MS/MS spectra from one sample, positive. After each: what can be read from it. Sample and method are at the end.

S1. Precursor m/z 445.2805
202.0861 100 C12H12NO2+
86.0965 69 C5H12N+
219.1128 56 C12H15N2O2+
199.1803 28 C11H23N2O+
160.0757 19 C10H10NO+
159.0917 9 C10H11N2+
227.1752 7 C12H23N2O2+
203.0897 6
332.1963 5 C18H26N3O3+
132.0806 3
220.1153 3
84.0808 2
70.0655 2
87.0998 2
89.0596 2
200.1837 2
110.0710 1
73.0286 1
69.0703 1
-> C24H37N4O4+; most likely C24H36N4O4 as [M+H]+. No structure assigned. Estimated probability 1.00. It comes off at 2.8 min.
Structure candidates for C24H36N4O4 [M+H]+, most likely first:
COC(=O)C(Cc1c[nH]c2ccccc12)NC(=O)C(CC(C)C)NC(=O)C(N)CC(C)C (in silico), p=0.07
CCC(C)C(N)C(=O)NC(CC(C)C)C(=O)NC(Cc1c[nH]c2ccccc12)C(=O)OC (in silico), p=0.04
none of these, p=0.89

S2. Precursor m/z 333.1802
333.1807 100 C18H25N2O4+ precursor
287.1747 15 C17H23N2O2+
122.0964 12 C8H12N+
305.1487 11 C16H21N2O4+
259.1445 6 C15H19N2O2+
84.0808 6 C5H10N+
270.1486 4 C17H20NO2+
202.0860 4 C12H12NO2+
86.0965 3 C5H12N+
112.1118 3 C7H14N+
242.1176 3 C15H16NO2+
192.1020 2 C11H14NO2+
81.0700 2 C6H9+
79.0543 2 C6H7+
137.0458 2
109.0647 2 C7H9O+
244.1325 2 C15H18NO2+
95.0854 2 C7H11+
176.0704 2 C10H10NO2+
105.0696 2 C8H9+
70.0654 2 C4H8N+
184.0745 1
-> C18H25N2O4+; most likely C18H24N2O4 as [M+H]+. No structure assigned. Estimated probability 0.80. It comes off at 2.8 min.

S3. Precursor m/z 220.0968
174.0549 100 C10H8NO2+
146.0600 31 C9H8NO+
220.0968 22 C12H14NO3+ precursor
192.0654 7 C10H10NO3+
202.0860 6 C12H12NO2+
175.0584 4
130.0651 3
118.0651 2
147.0633 1
-> Composition C12H14NO3+; not identified further. Estimated probability 1.00. It comes off at 2.8 min.

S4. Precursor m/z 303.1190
177.0658 100 C9H9N2O2+
121.0284 68 C7H5O2+
167.0702 63 C9H11O3+
286.0925 49 C13H12N5O3+
303.1155 26
85.0285 18 C4H5O2+
110.0348 13 C4H4N3O+
214.0722 8 C10H8N5O+
86.0964 7
184.0505 7 C10H6N3O+
84.0808 6 C5H10N+
130.0287 3
84.9596 3
104.0494 3
111.0440 3
230.0559 3
243.1454 3
178.0694 3
258.0612 3
70.0654 2
143.1188 2
212.0450 2
-> Composition C13H15N6O3+; not identified further. Estimated probability 0.91. It comes off at 2.8 min.

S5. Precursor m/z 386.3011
86.0965 100 C5H12N+
199.1803 43 C11H23N2O+
160.1332 24 C8H18NO2+
227.1754 15 C12H23N2O2+
137.0457 11
84.0809 6 C5H10N+
273.2171 5 C14H29N2O3+
70.0656 3
87.0443 3
81.0703 3
129.1027 3
87.1000 3
105.0699 3
69.0704 3
89.0597 2
93.0701 1
95.0858 1
184.0736 1
110.0713 1
79.0545 1
133.1012 1
107.0854 1
-> C20H40N3O4+; most likely C20H39N3O4 as [M+H]+. No structure assigned. Estimated probability 0.96. It comes off at 2.8 min.

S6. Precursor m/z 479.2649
202.0862 100 C12H12NO2+
219.1129 50 C12H15N2O2+
120.0808 45 C8H10N+
86.0965 41 C5H12N+
233.1649 26 C14H21N2O+
160.0758 19 C10H10NO+
159.0917 14 C10H11N2+
141.1022 9 C7H13N2O+
84.0808 7 C5H10N+
110.0711 6 C5H8N3+
261.1607 5 C15H21N2O2+
203.0900 4
132.0810 4 C9H10N+
129.1029 4
272.1767 3
70.0656 3
300.1714 3
89.0599 2
220.1169 1
216.1034 1
187.0869 1
56.0501 1
-> C27H35N4O4+; most likely C27H34N4O4 as [M+H]+. No structure assigned. Estimated probability 0.98. It comes off at 2.9 min.
Structure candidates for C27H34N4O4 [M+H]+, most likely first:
COC(=O)C(Cc1c[nH]c2ccccc12)NC(=O)C(CC(C)C)NC(=O)C(N)Cc1ccccc1 (in silico), p=0.04
COC(=O)C(Cc1c[nH]c2ccccc12)NC(=O)C(Cc1ccccc1)NC(=O)C(N)CC(C)C (in silico), p=0.03
CCC(C)C(NC(=O)C(N)Cc1ccccc1)C(=O)NC(Cc1c[nH]c2ccccc12)C(=O)OC (in silico), p=0.03
none of these, p=0.90

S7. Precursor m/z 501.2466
501.2473 100 C27H34N4NaO4+ precursor
70.0655 12 C4H8N+
89.0596 7
84.0810 4 C5H10N+
86.0966 3 C5H12N+
410.1904 3
129.1027 3 C6H13N2O+
184.0745 3 C10H8N4+•
87.0441 3 C4H7O2+
243.1712 3
354.1780 2 C18H25N3NaO3+
110.0713 2 C5H8N3+
234.8582 2
120.0813 2 C8H10N+
300.8158 2
277.7284 2
93.0701 2 C7H9+
69.0704 2 C5H9+
359.2281 2
72.0813 2 C4H10N+
133.0867 1
-> C27H34N4NaO4+; most likely C27H34N4O4 as [M+Na]+. No structure assigned. Another ion of the same compound would help confirm this. Estimated probability 0.92. It comes off at 2.9 min.

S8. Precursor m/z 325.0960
325.0959 100 C13H17N4O4S+ precursor
156.0114 78 C6H6NO2S+
170.0924 35 C7H12N3O2+
108.0444 30 C6H6NO+
142.0611 30 C5H8N3O2+
84.0808 16 C5H10N+
87.0441 16 C4H7O2+
92.0494 14 C6H6N+
297.0651 13 C11H13N4O4S+
129.1022 10 C6H13N2O+
86.0964 9 C5H12N+
115.0501 9 C4H7N2O2+
231.0881 9 C11H11N4O2+
184.0736 8
70.0655 6 C4H8N+
232.0397 5
259.1183 5 C13H15N4O2+
104.1071 4
89.0597 4 C4H9O2+
81.0699 4 C6H9+
72.0447 3 C3H6NO+
95.0855 3 C7H11+
-> Composition C13H17N4O4S+; not identified further. Likely class: Benzene and substituted derivatives. Estimated probability 1.00. It comes off at 2.9 min.

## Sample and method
Source given for the study: environmental samples
Acquired on: Q Exactive
Preparation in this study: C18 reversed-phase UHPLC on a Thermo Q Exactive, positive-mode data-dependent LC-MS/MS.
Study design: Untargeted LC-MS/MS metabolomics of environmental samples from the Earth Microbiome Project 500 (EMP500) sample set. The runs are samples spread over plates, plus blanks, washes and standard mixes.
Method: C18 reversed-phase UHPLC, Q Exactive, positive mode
Title: EMP 500 Metabolomics
Accession: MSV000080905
